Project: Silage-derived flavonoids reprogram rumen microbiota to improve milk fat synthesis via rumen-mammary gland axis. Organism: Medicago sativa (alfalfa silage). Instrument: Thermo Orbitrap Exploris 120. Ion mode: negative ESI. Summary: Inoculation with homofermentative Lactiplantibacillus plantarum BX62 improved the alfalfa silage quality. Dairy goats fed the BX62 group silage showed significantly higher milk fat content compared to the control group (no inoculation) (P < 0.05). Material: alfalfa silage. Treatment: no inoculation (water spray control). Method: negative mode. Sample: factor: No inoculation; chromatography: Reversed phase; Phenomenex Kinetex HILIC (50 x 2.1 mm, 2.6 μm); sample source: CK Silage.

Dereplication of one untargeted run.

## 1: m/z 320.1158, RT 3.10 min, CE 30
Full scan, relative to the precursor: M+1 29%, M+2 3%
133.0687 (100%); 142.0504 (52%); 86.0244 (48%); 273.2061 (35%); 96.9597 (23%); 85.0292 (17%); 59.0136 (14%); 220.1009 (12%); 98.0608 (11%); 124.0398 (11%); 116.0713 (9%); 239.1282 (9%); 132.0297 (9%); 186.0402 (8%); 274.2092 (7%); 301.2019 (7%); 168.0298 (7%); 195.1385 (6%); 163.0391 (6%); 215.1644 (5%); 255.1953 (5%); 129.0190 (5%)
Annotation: Formula C13H23NO6S ([M-H]-), rings plus double bonds: 3. No structure assigned.
Annotated peaks: 59.0136 = C2H3O2- | 85.0292 = C4H5O2- | 86.0244 = C3H4NO2- | 96.9597 = HO4S- | 98.0608 = C5H8NO- | 116.0713 = C5H10NO2- | 124.0398 = C6H6NO2- | 129.0190 = C5H5O4- | 132.0297 = C4H6NO4- | 133.0687 = C6H13OS- | 142.0504 = C6H8NO3- | 163.0391 = C9H7O3- | 168.0298 = C7H6NO4- | 186.0402 = C7H8NO5- | 195.1385 = C12H19O2- | 220.1009 = C9H18NO3S- | 239.1282 = C13H19O4-

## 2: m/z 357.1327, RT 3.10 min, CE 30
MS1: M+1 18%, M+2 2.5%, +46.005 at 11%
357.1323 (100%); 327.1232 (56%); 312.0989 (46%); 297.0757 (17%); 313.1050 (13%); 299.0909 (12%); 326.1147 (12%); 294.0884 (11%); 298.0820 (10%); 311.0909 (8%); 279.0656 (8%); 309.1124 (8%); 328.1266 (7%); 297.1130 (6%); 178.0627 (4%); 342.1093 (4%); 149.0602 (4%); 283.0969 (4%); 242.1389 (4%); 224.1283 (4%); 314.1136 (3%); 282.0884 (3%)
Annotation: Composition C20H21O6-; not identified further.
Annotated peaks: 149.0602 = C9H9O2- | 279.0656 = C17H11O4- | 283.0969 = C17H15O4- | 294.0884 = C18H14O4-• | 297.0757 = C17H13O5- | 297.1130 = C18H17O4- | 299.0909 = C17H15O5- | 309.1124 = C19H17O4- | 311.0909 = C18H15O5- | 312.0989 = C18H16O5-• | 326.1147 = C19H18O5-• | 327.1232 = C19H19O5- | 357.1323 = precursor

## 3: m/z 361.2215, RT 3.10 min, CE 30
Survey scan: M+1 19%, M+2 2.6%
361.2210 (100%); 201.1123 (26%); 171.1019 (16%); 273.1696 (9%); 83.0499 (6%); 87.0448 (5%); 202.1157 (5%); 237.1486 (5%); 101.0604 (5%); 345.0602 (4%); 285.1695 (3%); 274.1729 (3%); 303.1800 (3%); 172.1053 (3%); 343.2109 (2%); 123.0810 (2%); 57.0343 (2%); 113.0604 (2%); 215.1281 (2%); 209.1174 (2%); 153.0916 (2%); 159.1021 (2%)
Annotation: Composition C18H33O7-; not identified further.
Annotated peaks: 57.0343 = C3H5O- | 83.0499 = C5H7O- | 87.0448 = C4H7O2- | 101.0604 = C5H9O2- | 113.0604 = C6H9O2- | 123.0810 = C8H11O- | 153.0916 = C9H13O2- | 159.1021 = C8H15O3- | 171.1019 = C9H15O3- | 201.1123 = C10H17O4- | 215.1281 = C11H19O4- | 273.1696 = C14H25O5- | 285.1695 = C15H25O5- | 303.1800 = C15H27O6- | 343.2109 = C18H31O6- | 361.2210 = precursor

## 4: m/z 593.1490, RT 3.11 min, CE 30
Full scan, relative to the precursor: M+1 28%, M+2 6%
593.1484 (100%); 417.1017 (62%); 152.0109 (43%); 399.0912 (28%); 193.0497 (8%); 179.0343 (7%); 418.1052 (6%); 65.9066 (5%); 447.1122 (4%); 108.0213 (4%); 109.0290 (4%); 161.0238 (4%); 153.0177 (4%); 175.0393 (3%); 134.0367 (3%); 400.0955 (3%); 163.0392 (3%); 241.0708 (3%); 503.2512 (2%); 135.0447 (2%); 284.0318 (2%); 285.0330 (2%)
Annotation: C27H29O15-; most likely C27H30O15 as [M-H]-. No structure assigned. Likely class: Organooxygen compounds.
Annotated peaks: 109.0290 = C6H5O2- | 152.0109 = C7H4O4-• | 153.0177 = C7H5O4- | 161.0238 = C9H5O3- | 163.0392 = C9H7O3- | 175.0393 = C10H7O3- | 179.0343 = C9H7O4- | 193.0497 = C10H9O4- | 241.0708 = C11H13O6- | 399.0912 = C17H19O11- | 417.1017 = C17H21O12- | 447.1122 = C18H23O13- | 593.1484 = precursor
Structure candidates for C27H30O15 [M-H]-, most likely first: 0.10 COc1cc(C=CC(=O)OCC2(O)COC(OC3C(Oc4ccc(O)c(C(=O)O)c4)OCC(O)C3O)C2O)ccc1O (in silico) | 0.90 other

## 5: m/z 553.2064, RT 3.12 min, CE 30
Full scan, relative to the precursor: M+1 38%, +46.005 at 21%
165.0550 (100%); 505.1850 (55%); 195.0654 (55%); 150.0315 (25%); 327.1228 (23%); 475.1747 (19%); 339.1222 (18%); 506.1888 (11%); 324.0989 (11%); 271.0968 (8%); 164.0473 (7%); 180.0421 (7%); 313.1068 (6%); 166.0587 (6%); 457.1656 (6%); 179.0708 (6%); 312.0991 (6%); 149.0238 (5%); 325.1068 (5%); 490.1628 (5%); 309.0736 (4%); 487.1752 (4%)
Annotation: C30H33O10-; most likely C30H34O10 as [M-H]-. No structure assigned.
Annotated peaks: 149.0238 = C8H5O3- | 150.0315 = C8H6O3-• | 165.0550 = C9H9O3- | 179.0708 = C10H11O3- | 195.0654 = C10H11O4- | 271.0968 = C16H15O4- | 313.1068 = C18H17O5- | 324.0989 = C19H16O5-• | 325.1068 = C19H17O5- | 327.1228 = C19H19O5- | 339.1222 = C20H19O5- | 475.1747 = C28H27O7- | 487.1752 = C29H27O7- | 505.1850 = C29H29O8-
Structure candidates for C30H34O10 [M-H]-, most likely first: 0.38 COc1cc(C(O)C(CO)Oc2ccc(C3Oc4c(OC)cc(C=CCO)cc4C3CO)cc2OC)ccc1O | 0.04 COc1cc(CC2(O)COC(c3cc4c(c(OC)c3)OC(CO)(c3ccc(O)c(OC)c3)C4)C2CO)ccc1O | 0.04 Lappaol E, COc1cc(CC2C(=O)OCC2Cc2ccc(OC(CO)C(O)c3ccc(O)c(OC)c3)c(OC)c2)ccc1O | 0.54 other

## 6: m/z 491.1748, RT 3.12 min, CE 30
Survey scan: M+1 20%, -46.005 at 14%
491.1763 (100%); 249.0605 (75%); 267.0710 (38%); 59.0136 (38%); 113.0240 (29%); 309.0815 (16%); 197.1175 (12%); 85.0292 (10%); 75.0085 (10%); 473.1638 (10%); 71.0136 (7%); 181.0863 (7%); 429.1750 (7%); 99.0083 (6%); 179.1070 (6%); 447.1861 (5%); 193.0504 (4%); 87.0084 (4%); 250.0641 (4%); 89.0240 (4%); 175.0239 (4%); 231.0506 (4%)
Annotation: Composition C21H31O13-; not identified further.
Annotated peaks: 59.0136 = C2H3O2- | 71.0136 = C3H3O2- | 75.0085 = C2H3O3- | 85.0292 = C4H5O2- | 87.0084 = C3H3O3- | 89.0240 = C3H5O3- | 99.0083 = C4H3O3- | 113.0240 = C5H5O3- | 175.0239 = C6H7O6- | 179.1070 = C11H15O2- | 181.0863 = C10H13O3- | 193.0504 = C10H9O4- | 197.1175 = C11H17O3- | 231.0506 = C9H11O7- | 249.0605 = C9H13O8- | 267.0710 = C9H15O9- | 309.0815 = C11H17O10- | 429.1750 = C20H29O10- | 447.1861 = C20H31O11- | 473.1638 = C21H29O12- | 491.1763 = precursor

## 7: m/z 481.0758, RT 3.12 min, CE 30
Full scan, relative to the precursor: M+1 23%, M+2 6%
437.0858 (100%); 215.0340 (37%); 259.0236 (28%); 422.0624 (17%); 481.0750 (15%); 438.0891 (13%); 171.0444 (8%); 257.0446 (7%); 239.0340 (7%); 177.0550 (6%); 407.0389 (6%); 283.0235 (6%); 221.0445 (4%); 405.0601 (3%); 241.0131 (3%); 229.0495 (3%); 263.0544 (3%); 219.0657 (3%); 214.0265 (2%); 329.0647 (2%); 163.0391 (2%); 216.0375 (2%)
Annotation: C24H17O11-; most likely C24H18O11 as [M-H]-. No structure assigned.
Annotated peaks: 171.0444 = C11H7O2- | 177.0550 = C10H9O3- | 215.0340 = C12H7O4- | 221.0445 = C11H9O5- | 257.0446 = C14H9O5- | 259.0236 = C13H7O6- | 407.0389 = C21H11O9- | 422.0624 = C22H14O9-• | 437.0858 = C23H17O9- | 481.0750 = precursor

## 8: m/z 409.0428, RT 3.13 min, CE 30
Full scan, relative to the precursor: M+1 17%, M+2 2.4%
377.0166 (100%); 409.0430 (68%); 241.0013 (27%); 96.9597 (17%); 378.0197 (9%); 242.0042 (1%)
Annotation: C14H17O12S-; most likely C14H18O12S as [M-H]-. No structure assigned.
Annotated peaks: 96.9597 = HO4S- | 241.0013 = C6H9O8S- | 377.0166 = C13H13O11S- | 409.0430 = precursor
Structure candidates for C14H18O12S [M-H]-, most likely first: 0.15 COC(=O)c1cc(OC2OC(COS(=O)(=O)O)C(O)C(O)C2O)ccc1O (in silico) | 0.05 COC(=O)c1cc(OC2OC(CO)C(OS(=O)(=O)O)C(O)C2O)ccc1O (in silico) | 0.80 other

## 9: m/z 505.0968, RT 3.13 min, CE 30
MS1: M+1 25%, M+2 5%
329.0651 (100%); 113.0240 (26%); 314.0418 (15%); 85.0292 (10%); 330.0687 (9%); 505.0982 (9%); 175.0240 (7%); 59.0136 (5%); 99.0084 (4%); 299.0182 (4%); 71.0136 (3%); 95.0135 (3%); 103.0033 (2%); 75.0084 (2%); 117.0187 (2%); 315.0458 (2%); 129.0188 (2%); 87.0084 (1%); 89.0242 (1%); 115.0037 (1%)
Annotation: Composition C23H21O13-; not identified further.
Annotated peaks: 59.0136 = C2H3O2- | 85.0292 = C4H5O2- | 99.0084 = C4H3O3- | 113.0240 = C5H5O3- | 175.0240 = C6H7O6- | 314.0418 = C16H10O7-• | 329.0651 = C17H13O7- | 505.0982 = precursor

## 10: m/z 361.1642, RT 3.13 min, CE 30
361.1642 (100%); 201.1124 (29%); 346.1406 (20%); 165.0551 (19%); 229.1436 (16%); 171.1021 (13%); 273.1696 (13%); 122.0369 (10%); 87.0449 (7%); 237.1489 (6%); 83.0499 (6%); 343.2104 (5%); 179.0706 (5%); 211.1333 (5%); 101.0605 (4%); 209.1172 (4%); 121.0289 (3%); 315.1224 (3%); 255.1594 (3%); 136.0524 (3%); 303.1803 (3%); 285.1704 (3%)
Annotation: [M-H]- of C20H26O6: Secoisolariciresinol, COc1cc(CC(CO)C(CO)Cc2ccc(O)c(OC)c2)ccc1O, or an isomer much like it.
Annotated peaks: 83.0499 = C5H7O- | 87.0449 = C4H7O2- | 101.0605 = C5H9O2- | 121.0289 = C7H5O2- | 122.0369 = C7H6O2-• | 136.0524 = C8H8O2-• | 165.0551 = C9H9O3- | 171.1021 = C9H15O3- | 179.0706 = C10H11O3- | 201.1124 = C10H17O4- | 209.1172 = C12H17O3- | 211.1333 = C12H19O3- | 229.1436 = C12H21O4- | 237.1489 = C14H21O3- | 315.1224 = C18H19O5- | 346.1406 = C19H22O6-• | 361.1642 = precursor
Structure candidates for C20H26O6 [M-H]-, most likely first: 0.26 Secoisolariciresinol, COc1cc(CC(CO)C(CO)Cc2ccc(O)c(OC)c2)ccc1O | 0.74 other

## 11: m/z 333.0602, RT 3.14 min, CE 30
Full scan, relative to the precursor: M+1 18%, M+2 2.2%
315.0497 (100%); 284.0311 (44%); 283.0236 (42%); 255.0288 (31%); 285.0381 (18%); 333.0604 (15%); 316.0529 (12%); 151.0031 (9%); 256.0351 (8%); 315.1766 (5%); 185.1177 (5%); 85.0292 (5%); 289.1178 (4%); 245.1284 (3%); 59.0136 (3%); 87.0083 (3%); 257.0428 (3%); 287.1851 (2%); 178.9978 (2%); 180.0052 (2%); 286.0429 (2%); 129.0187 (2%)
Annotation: C16H13O8-; most likely C16H14O8 as [M-H]-. No structure assigned.
Annotated peaks: 85.0292 = C4H5O2- | 284.0311 = C15H8O6-• | 315.0497 = C16H11O7- | 333.0604 = precursor
Structure candidates for C16H14O8 [M-H]-, most likely first: 0.12 COC1(c2ccc(O)cc2)Oc2cc(O)cc(O)c2C(=O)C1(O)O | 0.07 COC1(O)C(=O)c2c(O)cc(O)cc2OC1(O)c1ccc(O)cc1 (in silico) | 0.03 COC1(O)C(=O)c2c(O)cc(O)cc2OC1c1ccc(O)c(O)c1 | 0.03 COC(c1ccc(O)c(O)c1)C1(O)Oc2cc(O)cc(O)c2C1=O (in silico) | 0.75 other

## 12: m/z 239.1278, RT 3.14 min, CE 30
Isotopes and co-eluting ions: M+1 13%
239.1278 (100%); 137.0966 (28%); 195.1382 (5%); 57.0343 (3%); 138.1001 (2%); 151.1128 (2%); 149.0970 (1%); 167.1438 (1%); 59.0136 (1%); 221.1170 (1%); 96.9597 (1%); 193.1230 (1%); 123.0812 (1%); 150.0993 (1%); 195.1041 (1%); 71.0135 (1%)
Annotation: Composition C13H19O4-; not identified further.
Annotated peaks: 57.0343 = C3H5O- | 137.0966 = C9H13O- | 149.0970 = C10H13O- | 151.1128 = C10H15O- | 195.1382 = C12H19O2- | 239.1278 = precursor

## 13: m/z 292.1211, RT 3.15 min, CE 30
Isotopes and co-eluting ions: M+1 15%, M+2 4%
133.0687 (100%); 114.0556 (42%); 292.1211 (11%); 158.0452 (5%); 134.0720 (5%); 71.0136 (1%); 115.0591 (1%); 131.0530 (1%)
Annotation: Composition C12H22NO5S-; not identified further. Likely class: Carboxylic acids and derivatives.
Annotated peaks: 114.0556 = C5H8NO2- | 133.0687 = C6H13OS- | 158.0452 = C6H8NO4- | 292.1211 = precursor

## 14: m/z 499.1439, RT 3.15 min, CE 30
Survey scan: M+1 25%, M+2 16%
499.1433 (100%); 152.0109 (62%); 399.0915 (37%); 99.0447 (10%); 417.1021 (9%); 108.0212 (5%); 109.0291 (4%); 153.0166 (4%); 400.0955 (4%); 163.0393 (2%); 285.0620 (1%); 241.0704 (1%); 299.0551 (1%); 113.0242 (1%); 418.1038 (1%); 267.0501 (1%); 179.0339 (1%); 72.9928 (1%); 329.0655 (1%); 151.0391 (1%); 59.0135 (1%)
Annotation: C22H27O13-; most likely C22H28O13 as [M-H]-. No structure assigned.
Annotated peaks: 99.0447 = C5H7O2- | 109.0291 = C6H5O2- | 152.0109 = C7H4O4-• | 399.0915 = C17H19O11- | 417.1021 = C17H21O12- | 499.1433 = precursor
Structure candidates for C22H28O13 [M-H]-, most likely first: 0.08 CC=C(C)C(=O)OCC1(O)COC(OC2C(Oc3ccc(O)c(C(=O)O)c3)OCC(O)C2O)C1O (in silico) | 0.04 CC(C)=CC(=O)OCC1(O)COC(OC2C(Oc3ccc(O)c(C(=O)O)c3)OCC(O)C2O)C1O (in silico) | 0.88 other

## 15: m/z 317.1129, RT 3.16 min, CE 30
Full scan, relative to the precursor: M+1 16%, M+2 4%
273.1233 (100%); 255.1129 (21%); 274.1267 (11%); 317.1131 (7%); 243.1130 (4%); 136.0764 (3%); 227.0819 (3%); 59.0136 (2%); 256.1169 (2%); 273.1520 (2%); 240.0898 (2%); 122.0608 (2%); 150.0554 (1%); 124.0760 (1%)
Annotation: C16H17N2O5-; most likely C16H18N2O5 as [M-H]-. No structure assigned.
Annotated peaks: 255.1129 = C15H15N2O2- | 273.1233 = C15H17N2O3- | 317.1131 = precursor

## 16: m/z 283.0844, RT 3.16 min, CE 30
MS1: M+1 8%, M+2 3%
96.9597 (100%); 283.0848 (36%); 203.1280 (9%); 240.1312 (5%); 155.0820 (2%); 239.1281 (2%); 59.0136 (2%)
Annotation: C10H19O7S-; most likely C10H20O7S as [M-H]-. No structure assigned.
Annotated peaks: 96.9597 = HO4S- | 203.1280 = C10H19O4- | 283.0848 = precursor

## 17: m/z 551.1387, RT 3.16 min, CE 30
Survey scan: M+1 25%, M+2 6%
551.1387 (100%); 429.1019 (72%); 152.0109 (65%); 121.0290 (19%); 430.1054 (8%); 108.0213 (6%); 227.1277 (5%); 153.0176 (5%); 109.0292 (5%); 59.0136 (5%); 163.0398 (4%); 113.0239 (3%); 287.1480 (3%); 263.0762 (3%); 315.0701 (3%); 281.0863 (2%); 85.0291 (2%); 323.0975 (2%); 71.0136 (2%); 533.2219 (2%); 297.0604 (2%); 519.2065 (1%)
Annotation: Composition C25H27O14-; not identified further.
Annotated peaks: 59.0136 = C2H3O2- | 109.0292 = C6H5O2- | 113.0239 = C5H5O3- | 121.0290 = C7H5O2- | 152.0109 = C7H4O4-• | 163.0398 = C9H7O3- | 227.1277 = C12H19O4- | 429.1019 = C18H21O12- | 551.1387 = precursor

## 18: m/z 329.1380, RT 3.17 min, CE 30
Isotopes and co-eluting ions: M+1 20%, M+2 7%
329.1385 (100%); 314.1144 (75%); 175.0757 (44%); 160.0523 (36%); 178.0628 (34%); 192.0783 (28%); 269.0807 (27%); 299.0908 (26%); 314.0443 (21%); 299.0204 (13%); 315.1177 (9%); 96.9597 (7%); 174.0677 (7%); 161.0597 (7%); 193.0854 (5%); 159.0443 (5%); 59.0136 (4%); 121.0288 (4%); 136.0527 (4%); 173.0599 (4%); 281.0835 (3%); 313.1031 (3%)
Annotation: Composition C19H21O5-; not identified further.
Annotated peaks: 59.0136 = C2H3O2- | 121.0288 = C7H5O2- | 159.0443 = C10H7O2- | 160.0523 = C10H8O2-• | 161.0597 = C10H9O2- | 173.0599 = C11H9O2- | 175.0757 = C11H11O2- | 178.0628 = C10H10O3-• | 192.0783 = C11H12O3-• | 193.0854 = C11H13O3- | 269.0807 = C16H13O4- | 299.0908 = C17H15O5- | 314.1144 = C18H18O5-• | 329.1385 = precursor

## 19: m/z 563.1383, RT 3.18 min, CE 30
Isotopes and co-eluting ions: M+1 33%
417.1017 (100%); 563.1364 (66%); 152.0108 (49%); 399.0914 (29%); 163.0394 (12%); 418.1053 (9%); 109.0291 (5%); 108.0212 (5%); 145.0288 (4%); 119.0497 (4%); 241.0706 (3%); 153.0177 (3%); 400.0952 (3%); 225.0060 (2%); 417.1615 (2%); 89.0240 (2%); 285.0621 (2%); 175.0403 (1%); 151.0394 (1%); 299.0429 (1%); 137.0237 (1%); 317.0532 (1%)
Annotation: C26H27O14-; most likely C26H28O14 as [M-H]-. No structure assigned.
Annotated peaks: 109.0291 = C6H5O2- | 145.0288 = C9H5O2- | 152.0108 = C7H4O4-• | 163.0394 = C9H7O3- | 399.0914 = C17H19O11- | 417.1017 = C17H21O12- | 563.1364 = precursor
Structure candidates for C26H28O14 [M-H]-, most likely first: 0.19 O=C(C=Cc1ccc(O)cc1)OCC1(O)COC(OC2C(Oc3ccc(O)c(C(=O)O)c3)OCC(O)C2O)C1O (in silico) | 0.03 O=C(C=Cc1ccc(O)cc1)OC1(CO)COC(OC2C(Oc3ccc(O)c(C(=O)O)c3)OCC(O)C2O)C1O (in silico) | 0.78 other

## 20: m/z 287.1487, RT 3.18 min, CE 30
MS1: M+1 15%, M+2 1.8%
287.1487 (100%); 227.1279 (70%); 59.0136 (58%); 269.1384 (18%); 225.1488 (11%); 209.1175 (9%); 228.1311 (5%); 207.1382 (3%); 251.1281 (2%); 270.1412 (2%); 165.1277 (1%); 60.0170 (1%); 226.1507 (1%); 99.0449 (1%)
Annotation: Composition C14H23O6-; not identified further.
Annotated peaks: 59.0136 = C2H3O2- | 207.1382 = C13H19O2- | 209.1175 = C12H17O3- | 225.1488 = C13H21O3- | 227.1279 = C12H19O4- | 269.1384 = C14H21O5- | 287.1487 = precursor

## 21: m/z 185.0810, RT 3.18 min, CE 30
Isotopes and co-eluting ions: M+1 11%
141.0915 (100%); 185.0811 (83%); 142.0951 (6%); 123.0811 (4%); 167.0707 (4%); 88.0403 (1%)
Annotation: C9H13O4-; most likely C9H14O4 as [M-H]-. No structure assigned.
Annotated peaks: 123.0811 = C8H11O- | 141.0915 = C8H13O2- | 167.0707 = C9H11O3- | 185.0811 = precursor
Structure candidates for C9H14O4 [M-H]-, most likely first: 0.16 1,1-Cyclopentanediacetic acid, O=C(O)CC1(CC(=O)O)CCCC1 | 0.03 2-[3-(carboxymethyl)cyclopentyl]acetic acid, O=C(O)CC1CCC(CC(=O)O)C1 | 0.81 other

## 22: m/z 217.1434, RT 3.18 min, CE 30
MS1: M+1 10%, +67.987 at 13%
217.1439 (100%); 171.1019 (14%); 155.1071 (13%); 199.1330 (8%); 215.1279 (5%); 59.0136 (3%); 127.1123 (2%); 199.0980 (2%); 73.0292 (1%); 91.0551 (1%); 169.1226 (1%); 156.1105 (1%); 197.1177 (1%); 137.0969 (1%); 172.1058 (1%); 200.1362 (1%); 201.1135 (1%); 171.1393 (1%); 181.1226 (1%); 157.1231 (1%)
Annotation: C11H21O4-; most likely C11H22O4 as [M-H]-. No structure assigned.
Annotated peaks: 59.0136 = C2H3O2- | 73.0292 = C3H5O2- | 91.0551 = C7H7- | 127.1123 = C8H15O- | 137.0969 = C9H13O- | 155.1071 = C9H15O2- | 169.1226 = C10H17O2- | 171.1019 = C9H15O3- | 171.1393 = C10H19O2- | 181.1226 = C11H17O2- | 199.1330 = C11H19O3- | 217.1439 = precursor
Structure candidates for C11H22O4 [M-H]-, most likely first: 0.09 9,10-dihydroxyundecanoic acid, CC(O)C(O)CCCCCCCC(=O)O (in silico) | 0.03 CC(O)CC(O)CCCCCCC(=O)O (in silico) | 0.88 other

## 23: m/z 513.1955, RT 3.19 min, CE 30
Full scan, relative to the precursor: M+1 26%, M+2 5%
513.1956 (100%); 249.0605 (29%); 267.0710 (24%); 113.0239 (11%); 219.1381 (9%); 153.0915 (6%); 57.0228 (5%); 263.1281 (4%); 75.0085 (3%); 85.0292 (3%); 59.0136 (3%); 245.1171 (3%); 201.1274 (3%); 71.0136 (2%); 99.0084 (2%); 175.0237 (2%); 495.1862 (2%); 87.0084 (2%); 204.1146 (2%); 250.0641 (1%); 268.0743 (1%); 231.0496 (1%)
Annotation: C24H33O12-; most likely C24H34O12 as [M-H]-. No structure assigned.
Annotated peaks: 59.0136 = C2H3O2- | 71.0136 = C3H3O2- | 75.0085 = C2H3O3- | 85.0292 = C4H5O2- | 87.0084 = C3H3O3- | 99.0084 = C4H3O3- | 113.0239 = C5H5O3- | 153.0915 = C9H13O2- | 175.0237 = C6H7O6- | 201.1274 = C14H17O- | 219.1381 = C14H19O2- | 231.0496 = C9H11O7- | 245.1171 = C15H17O3- | 249.0605 = C9H13O8- | 263.1281 = C15H19O4- | 267.0710 = C9H15O9- | 495.1862 = C24H31O11- | 513.1956 = precursor
Structure candidates for C24H34O12 [M-H]-, most likely first: 0.07 CC(C=CC1(O)C(C)=CC(=O)CC1(C)C)=CC(=O)OCC(O)COC1OC(C(=O)O)C(O)C(O)C1O (in silico) | 0.05 CC(C=CC1(O)C(C)=CC(=O)CC1(C)C)=CC(=O)OCC(CO)OC1OC(C(=O)O)C(O)C(O)C1O (in silico) | 0.88 other

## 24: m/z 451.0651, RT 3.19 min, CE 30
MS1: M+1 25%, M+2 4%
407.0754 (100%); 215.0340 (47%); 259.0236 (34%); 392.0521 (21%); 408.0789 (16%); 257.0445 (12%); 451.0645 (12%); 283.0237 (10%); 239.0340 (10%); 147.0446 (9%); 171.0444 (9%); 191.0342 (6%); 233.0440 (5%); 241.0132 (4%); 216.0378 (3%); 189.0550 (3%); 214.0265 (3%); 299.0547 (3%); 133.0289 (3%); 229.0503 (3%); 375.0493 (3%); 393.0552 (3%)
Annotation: C23H15O10-; most likely C23H16O10 as [M-H]-. No structure assigned.
Annotated peaks: 147.0446 = C9H7O2- | 171.0444 = C11H7O2- | 191.0342 = C10H7O4- | 215.0340 = C12H7O4- | 233.0440 = C12H9O5- | 257.0445 = C14H9O5- | 259.0236 = C13H7O6- | 392.0521 = C21H12O8-• | 407.0754 = C22H15O8- | 451.0645 = precursor

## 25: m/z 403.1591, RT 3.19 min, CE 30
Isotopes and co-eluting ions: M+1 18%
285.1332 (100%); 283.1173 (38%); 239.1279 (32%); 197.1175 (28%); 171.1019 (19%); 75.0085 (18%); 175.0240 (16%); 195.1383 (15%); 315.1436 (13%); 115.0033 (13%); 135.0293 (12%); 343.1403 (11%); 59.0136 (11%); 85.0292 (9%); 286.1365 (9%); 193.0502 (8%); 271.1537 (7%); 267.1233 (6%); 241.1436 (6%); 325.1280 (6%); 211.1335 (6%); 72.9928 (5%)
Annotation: Composition C18H27O10-; not identified further.
Annotated peaks: 59.0136 = C2H3O2- | 72.9928 = C2HO3- | 75.0085 = C2H3O3- | 85.0292 = C4H5O2- | 115.0033 = C4H3O4- | 135.0293 = C4H7O5- | 171.1019 = C9H15O3- | 175.0240 = C6H7O6- | 193.0502 = C10H9O4- | 195.1383 = C12H19O2- | 197.1175 = C11H17O3- | 211.1335 = C12H19O3- | 239.1279 = C13H19O4- | 241.1436 = C13H21O4- | 267.1233 = C14H19O5- | 271.1537 = C14H23O5- | 283.1173 = C14H19O6- | 285.1332 = C14H21O6- | 315.1436 = C15H23O7- | 325.1280 = C16H21O7-
